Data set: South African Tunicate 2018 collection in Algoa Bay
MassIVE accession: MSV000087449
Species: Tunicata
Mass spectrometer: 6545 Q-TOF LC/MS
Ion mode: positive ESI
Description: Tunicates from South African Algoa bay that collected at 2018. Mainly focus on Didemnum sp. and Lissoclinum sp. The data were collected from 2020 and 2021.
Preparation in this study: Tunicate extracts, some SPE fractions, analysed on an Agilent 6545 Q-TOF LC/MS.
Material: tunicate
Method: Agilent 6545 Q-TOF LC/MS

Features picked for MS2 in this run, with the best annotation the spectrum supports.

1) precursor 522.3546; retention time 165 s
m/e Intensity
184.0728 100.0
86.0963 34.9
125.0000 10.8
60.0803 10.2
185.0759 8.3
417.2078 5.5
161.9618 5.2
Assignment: [M+H]+ of LPC 18:1, C26H52NO7P (rule-based lipid annotation).
Peak assignments: 184.0728 = C5H15NO4P+ | 125.0000 = C2H6O4P+ | 86.0963 = C5H12N+ | 60.0803 = C3H10N+

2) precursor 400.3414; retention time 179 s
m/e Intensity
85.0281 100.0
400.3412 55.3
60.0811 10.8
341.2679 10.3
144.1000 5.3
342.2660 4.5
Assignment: Composition C23H46NO4+; not identified further. Class: Fatty Acyls.
Peak assignments: 400.3412 = C23H46NO4+ precursor | 341.2679 = C20H37O4+ loss of C3H9N | 85.0281 = C4H5O2+ | 60.0811 = C3H10N+

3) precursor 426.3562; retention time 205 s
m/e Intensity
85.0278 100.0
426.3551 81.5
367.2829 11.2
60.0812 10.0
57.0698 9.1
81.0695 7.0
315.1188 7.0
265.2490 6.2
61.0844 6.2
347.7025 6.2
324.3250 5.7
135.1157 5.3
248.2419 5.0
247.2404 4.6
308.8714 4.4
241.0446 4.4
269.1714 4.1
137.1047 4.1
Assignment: [M+H]+ of CAR 18:1, C25H47NO4 (rule-based lipid annotation).
Peak assignments: 426.3551 = C25H48NO4+ precursor | 367.2829 = C22H39O4+ loss of C3H9N | 324.3250 = C21H42NO+ | 85.0278 = C4H5O2+ | 81.0695 = C6H9+ | 60.0812 = C3H10N+ | 57.0698 = C4H9+

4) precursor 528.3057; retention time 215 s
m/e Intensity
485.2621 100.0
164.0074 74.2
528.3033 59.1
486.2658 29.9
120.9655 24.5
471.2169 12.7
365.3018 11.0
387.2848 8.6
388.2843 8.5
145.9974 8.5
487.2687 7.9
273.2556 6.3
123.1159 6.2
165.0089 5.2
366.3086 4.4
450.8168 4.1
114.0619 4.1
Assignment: Level 4: C25H48NO7P | [M+Na]+.
Peak assignments: 528.3033 = C25H48NNaO7P+ precursor | 485.2621 = C23H43NaO7P+ loss of C2H5N | 388.2843 = C24H38NO3+ | 387.2848 = C23H40NaO3+ | 365.3018 = C21H42NaO3+ | 164.0074 = C2H8NNaO4P+ | 145.9974 = C2H6NNaO3P+ | 123.1159 = C9H15+

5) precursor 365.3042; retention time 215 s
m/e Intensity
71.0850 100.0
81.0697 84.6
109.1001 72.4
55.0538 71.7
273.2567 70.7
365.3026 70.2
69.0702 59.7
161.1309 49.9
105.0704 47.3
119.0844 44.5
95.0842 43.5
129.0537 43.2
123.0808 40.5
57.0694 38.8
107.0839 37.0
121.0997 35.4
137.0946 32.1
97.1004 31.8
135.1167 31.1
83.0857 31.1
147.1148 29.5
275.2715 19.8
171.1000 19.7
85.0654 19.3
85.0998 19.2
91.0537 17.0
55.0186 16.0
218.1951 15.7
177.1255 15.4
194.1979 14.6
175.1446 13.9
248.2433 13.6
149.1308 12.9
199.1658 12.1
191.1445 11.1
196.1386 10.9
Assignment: Composition C23H41O3+; not identified further.
Peak assignments: 365.3026 = C23H41O3+ precursor | 273.2567 = C20H33+ loss of C3H8O3 | 135.1167 = C10H15+ | 129.0537 = C6H9O3+ | 123.0808 = C8H11O+ | 105.0704 = C8H9+ | 97.1004 = C7H13+ | 91.0537 = C7H7+ | 85.0654 = C5H9O+ | 83.0857 = C6H11+ | 81.0697 = C6H9+ | 71.0850 = C5H11+ | 69.0702 = C5H9+ | 57.0694 = C4H9+ | 55.0538 = C4H7+ | 55.0186 = C3H3O+

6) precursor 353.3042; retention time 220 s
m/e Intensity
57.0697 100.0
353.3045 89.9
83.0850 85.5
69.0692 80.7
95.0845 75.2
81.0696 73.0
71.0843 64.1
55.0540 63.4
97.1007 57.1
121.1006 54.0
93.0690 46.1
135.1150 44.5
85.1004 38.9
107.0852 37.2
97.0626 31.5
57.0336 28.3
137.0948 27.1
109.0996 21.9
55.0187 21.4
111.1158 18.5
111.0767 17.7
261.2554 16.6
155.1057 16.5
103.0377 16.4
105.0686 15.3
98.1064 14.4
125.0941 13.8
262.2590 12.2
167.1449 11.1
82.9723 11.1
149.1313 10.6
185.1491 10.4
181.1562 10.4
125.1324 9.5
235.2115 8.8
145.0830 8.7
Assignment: Composition C22H41O3+; not identified further.
Peak assignments: 353.3045 = C22H41O3+ precursor | 155.1057 = C9H15O2+ | 125.1324 = C9H17+ | 121.1006 = C9H13+ | 111.1158 = C8H15+ | 107.0852 = C8H11+ | 97.1007 = C7H13+ | 93.0690 = C7H9+ | 85.1004 = C6H13+ | 83.0850 = C6H11+ | 81.0696 = C6H9+ | 69.0692 = C5H9+ | 57.0697 = C4H9+ | 57.0336 = C3H5O+ | 55.0540 = C4H7+ | 55.0187 = C3H3O+

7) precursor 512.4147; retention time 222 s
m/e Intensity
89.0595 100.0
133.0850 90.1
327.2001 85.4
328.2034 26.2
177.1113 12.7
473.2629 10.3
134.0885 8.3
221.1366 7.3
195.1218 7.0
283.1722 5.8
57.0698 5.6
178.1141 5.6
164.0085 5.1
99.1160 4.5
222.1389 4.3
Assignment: Likely formula C26H54O8 ([M+NH4]+, ion C26H58NO8+). Class: Organooxygen compounds.
Possible structures for C26H54O8 [M+NH4]+ (probability): Dodecylheptaglycol, CCCCCCCCCCCCOCCOCCOCCOCCOCCOCCOCCO: 0.30 | CCCCCCCCCCC(C)OCCOCCOCCOCCOCCOCCOCCO (in silico): 0.05 | none of these: 0.65
Peak assignments: 327.2001 = C14H31O8+ | 195.1218 = C8H19O5+ | 177.1113 = C8H17O4+ | 133.0850 = C6H13O3+ | 99.1160 = C7H15+ | 89.0595 = C4H9O2+ | 57.0698 = C4H9+

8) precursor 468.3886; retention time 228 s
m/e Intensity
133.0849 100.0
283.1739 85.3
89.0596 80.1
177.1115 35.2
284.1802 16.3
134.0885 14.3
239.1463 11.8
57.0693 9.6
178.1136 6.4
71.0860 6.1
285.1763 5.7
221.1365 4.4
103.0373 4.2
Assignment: Likely formula C24H50O7 ([M+NH4]+, ion C24H54NO7+). Class: Organooxygen compounds.
Possible structures for C24H50O7 [M+NH4]+ (probability): Hexaethylene glycol monododecyl ether, CCCCCCCCCCCCOCCOCCOCCOCCOCCOCCO: 0.30 | CCCCCCCCCCC(C)OCCOCCOCCOCCOCCOCCO (in silico): 0.07 | CC(C)CC(C)CC(CC(C)C)OCCOCCOCCOCCOCCOCCO: 0.07 | none of these: 0.56
Peak assignments: 283.1739 = C12H27O7+ | 71.0860 = C5H11+ | 57.0693 = C4H9+

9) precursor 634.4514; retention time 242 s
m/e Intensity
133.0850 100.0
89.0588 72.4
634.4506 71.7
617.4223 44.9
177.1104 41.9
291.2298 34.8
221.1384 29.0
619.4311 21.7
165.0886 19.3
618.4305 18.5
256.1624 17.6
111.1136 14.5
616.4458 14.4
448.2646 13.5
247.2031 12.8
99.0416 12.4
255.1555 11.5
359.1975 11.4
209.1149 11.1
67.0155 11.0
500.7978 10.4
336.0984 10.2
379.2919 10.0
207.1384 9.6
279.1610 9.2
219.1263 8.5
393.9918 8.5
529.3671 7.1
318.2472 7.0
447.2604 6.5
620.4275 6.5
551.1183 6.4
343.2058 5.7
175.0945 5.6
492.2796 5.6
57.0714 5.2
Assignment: Composition C33H64NO10+; not identified further. Class: Phenol ethers.
Peak assignments: 634.4506 = C33H64NO10+ precursor | 617.4223 = C33H61O10+ loss of NH3 | 492.2796 = C23H42NO10+ | 447.2604 = C22H39O9+ | 343.2058 = C25H27O+ | 221.1384 = C10H21O5+ | 207.1384 = C13H19O2+ | 133.0850 = C6H13O3+ | 89.0588 = C4H9O2+

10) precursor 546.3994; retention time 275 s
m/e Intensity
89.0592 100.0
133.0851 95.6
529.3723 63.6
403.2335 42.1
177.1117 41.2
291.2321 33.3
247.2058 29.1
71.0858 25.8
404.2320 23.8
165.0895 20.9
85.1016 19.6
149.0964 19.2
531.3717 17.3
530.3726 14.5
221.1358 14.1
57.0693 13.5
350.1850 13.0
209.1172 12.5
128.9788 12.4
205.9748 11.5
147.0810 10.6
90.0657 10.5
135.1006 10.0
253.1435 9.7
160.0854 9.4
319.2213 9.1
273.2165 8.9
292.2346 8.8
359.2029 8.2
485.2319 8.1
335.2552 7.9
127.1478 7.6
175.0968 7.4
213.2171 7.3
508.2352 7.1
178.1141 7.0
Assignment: Likely formula C29H52O8 ([M+NH4]+, ion C29H56NO8+). Class: Phenol ethers.
Possible structures for C29H52O8 [M+NH4]+ (probability): CCCCCCCCCc1ccc(OCCOCCOCCOCCOCCOCCOCCO)cc1: 0.44 | CC(C)CCCCCCc1ccc(OCCOCCOCCOCCOCCOCCOCCO)cc1: 0.08 | none of these: 0.48
Peak assignments: 529.3723 = C29H53O8+ loss of NH3 | 403.2335 = C20H35O8+ | 291.2321 = C19H31O2+ | 253.1435 = C14H21O4+ | 247.2058 = C17H27O+ | 209.1172 = C12H17O3+ | 175.0968 = C8H15O4+ | 149.0964 = C10H13O+ | 147.0810 = C10H11O+ | 135.1006 = C6H15O3+ | 127.1478 = C9H19+ | 85.1016 = C6H13+ | 71.0858 = C5H11+ | 57.0693 = C4H9+

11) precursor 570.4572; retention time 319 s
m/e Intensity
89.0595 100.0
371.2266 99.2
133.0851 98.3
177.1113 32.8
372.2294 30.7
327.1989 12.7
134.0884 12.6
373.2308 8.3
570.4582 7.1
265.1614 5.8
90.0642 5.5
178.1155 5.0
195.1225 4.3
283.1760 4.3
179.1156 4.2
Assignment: Likely formula C29H60O9 ([M+NH4]+, ion C29H64NO9+). Class: Organooxygen compounds.
Possible structures for C29H60O9 [M+NH4]+ (probability): CCCCCCCCCCCC(C)OCCOCCOCCOCCOCCOCCOCCOCCO: 0.26 | CCCCCCCCCCCCCOCCOCCOCCOCCOCCOCCOCCOCCO: 0.14 | CCCCCCCCCCC(CC)OCCOCCOCCOCCOCCOCCOCCOCCO (in silico): 0.04 | CCCCCCC(CCCCCC)OCCOCCOCCOCCOCCOCCOCCOCCO (in silico): 0.03 | none of these: 0.53
Peak assignments: 570.4582 = C29H64NO9+ precursor | 371.2266 = C16H35O9+ | 283.1760 = C12H27O7+ | 195.1225 = C8H19O5+ | 177.1113 = C8H17O4+ | 133.0851 = C6H13O3+ | 89.0595 = C4H9O2+

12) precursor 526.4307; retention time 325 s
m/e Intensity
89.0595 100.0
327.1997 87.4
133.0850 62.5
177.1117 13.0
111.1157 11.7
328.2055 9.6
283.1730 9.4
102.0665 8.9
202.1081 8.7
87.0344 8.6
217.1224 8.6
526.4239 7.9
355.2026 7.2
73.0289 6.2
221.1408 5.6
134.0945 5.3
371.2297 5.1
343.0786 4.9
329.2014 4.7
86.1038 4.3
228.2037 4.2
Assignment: Likely formula C27H56O8 ([M+NH4]+, ion C27H60NO8+). Class: Organooxygen compounds.
Possible structures for C27H56O8 [M+NH4]+ (probability): CCCCCCCCCCCC(C)OCCOCCOCCOCCOCCOCCOCCO (in silico): 0.07 | CCCCCCCCCCCCCOCCOCCOCCOCCOCCOCCOCCO: 0.07 | none of these: 0.86
Peak assignments: 327.1997 = C14H31O8+ | 217.1224 = C14H17O2+ | 202.1081 = C9H16NO4+ | 73.0289 = C3H5O2+
